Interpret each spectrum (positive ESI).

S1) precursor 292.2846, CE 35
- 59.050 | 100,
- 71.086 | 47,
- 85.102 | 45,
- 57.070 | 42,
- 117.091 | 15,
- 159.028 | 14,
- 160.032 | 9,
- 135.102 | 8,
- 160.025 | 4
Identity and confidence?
Ion C16H38NO3+, likely [M+NH4]+ of C16H34O3; structure open. Estimated probability 0.94. Eluted at 3.6 min.
Fragment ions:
  57.070: C4H9+
  59.050: C3H7O+
  71.086: C5H11+
  85.102: C6H13+
  117.091: C6H13O2+
  135.102: C6H15O3+

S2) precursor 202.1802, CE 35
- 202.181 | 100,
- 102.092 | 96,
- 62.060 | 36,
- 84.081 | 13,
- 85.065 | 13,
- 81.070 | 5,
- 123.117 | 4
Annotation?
Level 2: 4-Hydroxy-1-(2-hydroxyethyl)-2,2,6,6-tetramethylpiperidine | C11H23NO2 | [M+H]+ | CC1(C)CC(O)CC(C)(C)N1CCO No standard was run, so an isomer is possible. Eluted at 3.6 min.
Fragment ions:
  62.060: C2H8NO+
  81.070: C6H9+
  84.081: C5H10N+ tetrahydropyridinium (piperidine type)
  85.065: C5H9O+
  102.092: C5H12NO+
  123.117: C9H15+ loss of C2H9NO2
  202.181: precursor

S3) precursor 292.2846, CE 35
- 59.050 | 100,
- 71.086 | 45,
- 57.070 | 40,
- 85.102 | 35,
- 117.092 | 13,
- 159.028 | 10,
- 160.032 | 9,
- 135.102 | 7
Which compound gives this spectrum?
Ion C16H38NO3+, likely [M+NH4]+ of C16H34O3; structure open. Estimated probability 0.94. Eluted at 3.4 min.
Fragment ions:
  57.070: C4H9+
  59.050: C3H7O+
  71.086: C5H11+
  85.102: C6H13+
  117.092: C6H13O2+
  135.102: C6H15O3+

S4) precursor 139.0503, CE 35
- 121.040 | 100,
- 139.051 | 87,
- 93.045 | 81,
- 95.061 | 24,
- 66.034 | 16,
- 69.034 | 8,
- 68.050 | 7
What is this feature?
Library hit: Urocanic acid; C6H6N2O2; [M+H]+; O=C(O)C=Cc1cnc[nH]1. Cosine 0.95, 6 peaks. Eluted at 3.5 min.
Fragment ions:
  66.034: C4H4N+ loss of C2H3NO2
  68.050: C4H6N+ loss of C2HNO2
  93.045: C5H5N2+ loss of CH2O2
  95.061: C5H7N2+ loss of CO2
  121.040: C6H5N2O+ loss of H2O
  139.051: precursor

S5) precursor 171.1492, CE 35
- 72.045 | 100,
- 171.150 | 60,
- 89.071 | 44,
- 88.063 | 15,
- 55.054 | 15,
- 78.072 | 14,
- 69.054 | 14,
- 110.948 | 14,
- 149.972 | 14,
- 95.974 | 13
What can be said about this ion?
Ion C9H19N2O+, likely [M+H]+ of C9H18N2O; structure open. Estimated probability 0.94. Eluted at 3.5 min.
Chance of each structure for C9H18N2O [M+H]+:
  0.28 3-Cyclohexyl-1,1-dimethylurea, CN(C)C(=O)NC1CCCCC1
  0.04 N,N,4,4,6-pentamethyl-5,6-dihydro-1,3-oxazin-2-amine, CC1CC(C)(C)N=C(N(C)C)O1
  0.68 not listed
Fragment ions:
  55.054: C4H7+
  72.045: C3H6NO+ loss of C6H13N
  89.071: C3H9N2O+ loss of C6H10
  171.150: precursor

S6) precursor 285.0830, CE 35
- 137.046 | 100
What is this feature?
The ion is C10H13N4O6+. Estimated probability 0.97. Eluted at 3.5 min.
Fragment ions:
  137.046: C5H5N4O+

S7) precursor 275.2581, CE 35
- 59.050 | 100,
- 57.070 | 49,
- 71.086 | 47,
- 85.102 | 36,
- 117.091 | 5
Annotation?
Ion C16H35O3+, likely [M+H]+ of C16H34O3; structure open. Estimated probability 0.98. Eluted at 3.6 min.
Chance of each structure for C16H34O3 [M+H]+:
  0.11 1-(1-decoxypropan-2-yloxy)propan-2-ol, CCCCCCCCCCOCC(C)OCC(C)O
  0.08 CC(C)CCCC(C)CCOCC(C)OCC(C)O (in silico)
  0.81 not listed
Fragment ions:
  57.070: C4H9+
  59.050: C3H7O+
  71.086: C5H11+
  85.102: C6H13+
  117.091: C6H13O2+

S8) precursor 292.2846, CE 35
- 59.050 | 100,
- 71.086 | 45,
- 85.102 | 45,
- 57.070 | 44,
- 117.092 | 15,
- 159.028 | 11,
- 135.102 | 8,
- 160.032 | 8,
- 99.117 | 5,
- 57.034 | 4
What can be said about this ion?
Ion C16H38NO3+, likely [M+NH4]+ of C16H34O3; structure open. Estimated probability 0.95. Eluted at 3.5 min.
Fragment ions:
  57.034: C3H5O+
  57.070: C4H9+
  59.050: C3H7O+
  71.086: C5H11+
  85.102: C6H13+
  99.117: C7H15+
  117.092: C6H13O2+
  135.102: C6H15O3+

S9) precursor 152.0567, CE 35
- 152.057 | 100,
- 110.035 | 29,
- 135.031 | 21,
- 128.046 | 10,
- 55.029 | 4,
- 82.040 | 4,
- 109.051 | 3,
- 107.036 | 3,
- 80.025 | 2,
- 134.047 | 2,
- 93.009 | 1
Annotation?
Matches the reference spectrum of guanine. Formula C5H5N5O, ion [M+H]+, structure Nc1nc2nc[nH]c2c(=O)[nH]1. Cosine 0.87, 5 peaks. Eluted at 3.6 min.
Fragment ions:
  109.051: C4H5N4+ loss of HNCO
  110.035: C4H4N3O+ loss of CH2N2
  134.047: C5H4N5+ loss of H2O
  135.031: C5H3N4O+ loss of NH3
  152.057: precursor

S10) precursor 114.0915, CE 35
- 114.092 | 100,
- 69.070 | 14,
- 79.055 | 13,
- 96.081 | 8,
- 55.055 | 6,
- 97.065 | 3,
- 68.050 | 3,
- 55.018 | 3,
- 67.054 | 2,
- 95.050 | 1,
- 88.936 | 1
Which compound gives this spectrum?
The ion is C6H12NO+. Estimated probability 1.00. Eluted at 3.5 min.
Fragment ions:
  55.018: C3H3O+ loss of C3H9N
  55.055: C4H7+ loss of C2H5NO
  67.054: C5H7+ loss of CH5NO
  68.050: C4H6N+ loss of C2H6O
  69.070: C5H9+ loss of CH3NO
  79.055: C6H7+ loss of H2O + NH3
  96.081: C6H10N+ loss of H2O
  97.065: C6H9O+ loss of NH3
  114.092: precursor

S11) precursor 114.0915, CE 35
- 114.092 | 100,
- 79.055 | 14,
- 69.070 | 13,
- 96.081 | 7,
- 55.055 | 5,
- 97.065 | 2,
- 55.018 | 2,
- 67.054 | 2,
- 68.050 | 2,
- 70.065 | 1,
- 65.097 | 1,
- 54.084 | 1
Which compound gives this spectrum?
The ion is C6H12NO+. Estimated probability 1.00. Eluted at 3.6 min.
Fragment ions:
  55.018: C3H3O+ loss of C3H9N
  55.055: C4H7+ loss of C2H5NO
  67.054: C5H7+ loss of CH5NO
  68.050: C4H6N+ loss of C2H6O
  69.070: C5H9+ loss of CH3NO
  70.065: C4H8N+ loss of C2H4O
  79.055: C6H7+ loss of H2O + NH3
  96.081: C6H10N+ loss of H2O
  97.065: C6H9O+ loss of NH3
  114.092: precursor

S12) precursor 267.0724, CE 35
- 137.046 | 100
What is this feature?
Ion C10H11N4O5+, likely [M+H]+ of C10H10N4O5; structure open. Estimated probability 0.97. Eluted at 3.5 min.
Chance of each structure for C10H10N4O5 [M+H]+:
  0.15 O=CC(CO)OC(C=O)n1cnc2c(=O)[nH]cnc21
  0.85 not listed
Fragment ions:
  137.046: C5H5N4O+

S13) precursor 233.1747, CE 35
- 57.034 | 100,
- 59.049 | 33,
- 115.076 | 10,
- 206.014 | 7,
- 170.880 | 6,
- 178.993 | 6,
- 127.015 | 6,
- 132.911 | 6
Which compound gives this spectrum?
The ion is C12H25O4+. Estimated probability 0.98. Eluted at 3.5 min.
Chance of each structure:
  0.05 C=CCOCC(C)OCC(C)OCC(C)O as [M+H]+
  0.05 Tetrapropylene glycol, CC(O)COC(C)COC(C)COC(C)CO as [M+H-H2O]+
  0.90 not listed
Fragment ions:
  57.034: C3H5O+
  59.049: C3H7O+
  115.076: C6H11O2+

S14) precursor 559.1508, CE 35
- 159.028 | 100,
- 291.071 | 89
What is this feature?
The ion is C20H24N8NaO10+. This ion alone may not settle the call. Estimated probability 0.96. Eluted at 3.5 min.
Fragment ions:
  159.028: C5H4N4NaO+

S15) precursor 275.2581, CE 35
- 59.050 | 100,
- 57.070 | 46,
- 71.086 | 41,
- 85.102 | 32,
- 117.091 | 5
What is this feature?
Ion C16H35O3+, likely [M+H]+ of C16H34O3; structure open. Estimated probability 0.99. Eluted at 3.5 min.
Chance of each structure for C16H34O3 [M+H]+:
  0.11 1-(1-decoxypropan-2-yloxy)propan-2-ol, CCCCCCCCCCOCC(C)OCC(C)O
  0.08 CC(C)CCCC(C)CCOCC(C)OCC(C)O (in silico)
  0.81 not listed
Fragment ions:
  57.070: C4H9+
  59.050: C3H7O+
  71.086: C5H11+
  85.102: C6H13+
  117.091: C6H13O2+

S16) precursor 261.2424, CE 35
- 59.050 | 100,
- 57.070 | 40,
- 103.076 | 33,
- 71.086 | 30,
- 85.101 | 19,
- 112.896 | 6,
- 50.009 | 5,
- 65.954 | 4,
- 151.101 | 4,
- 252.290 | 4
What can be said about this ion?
Ion C15H33O3+, likely [M+H]+ of C15H32O3; structure open. Likely class: Organooxygen compounds. Estimated probability 0.97. Eluted at 3.6 min.
Chance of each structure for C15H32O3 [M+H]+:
  0.45 1-[2-(2-methoxyethoxy)ethoxy]decane, CCCCCCCCCCOCCOCCOC
  0.55 not listed
Fragment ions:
  57.070: C4H9+
  59.050: C3H7O+
  71.086: C5H11+
  85.101: C6H13+
  103.076: C5H11O2+

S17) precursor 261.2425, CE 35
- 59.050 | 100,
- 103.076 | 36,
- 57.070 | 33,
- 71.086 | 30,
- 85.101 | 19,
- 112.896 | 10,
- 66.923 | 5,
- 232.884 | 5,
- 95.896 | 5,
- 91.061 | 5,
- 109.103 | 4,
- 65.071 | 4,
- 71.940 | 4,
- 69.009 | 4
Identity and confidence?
Ion C15H33O3+, likely [M+H]+ of C15H32O3; structure open. Likely class: Organooxygen compounds. Estimated probability 0.97. Eluted at 3.5 min.
Chance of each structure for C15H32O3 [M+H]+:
  0.45 1-[2-(2-methoxyethoxy)ethoxy]decane, CCCCCCCCCCOCCOCCOC
  0.55 not listed
Fragment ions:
  57.070: C4H9+
  59.050: C3H7O+
  71.086: C5H11+
  85.101: C6H13+
  103.076: C5H11O2+

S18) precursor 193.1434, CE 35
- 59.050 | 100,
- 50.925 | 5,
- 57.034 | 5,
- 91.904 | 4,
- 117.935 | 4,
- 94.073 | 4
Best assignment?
The ion is C9H21O4+. Estimated probability 0.94. Eluted at 3.5 min.
Chance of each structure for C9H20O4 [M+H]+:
  0.26 2-[2-(2-hydroxypropoxy)propoxy]propan-1-ol, CC(O)COC(C)COC(C)CO
  0.11 3-[3-(3-hydroxypropoxy)propoxy]propan-1-ol, OCCCOCCCOCCCO
  0.04 CC(CO)OCCCOCCCO (in silico)
  0.59 not listed
Fragment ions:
  57.034: C3H5O+
  59.050: C3H7O+

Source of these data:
Sample origin: Vibrio cholerae
Mass spectrometer: Thermo Fusion Orbitrap
Material: bacterial cells
Method: hilic pos
Strain: N16961 background
Sample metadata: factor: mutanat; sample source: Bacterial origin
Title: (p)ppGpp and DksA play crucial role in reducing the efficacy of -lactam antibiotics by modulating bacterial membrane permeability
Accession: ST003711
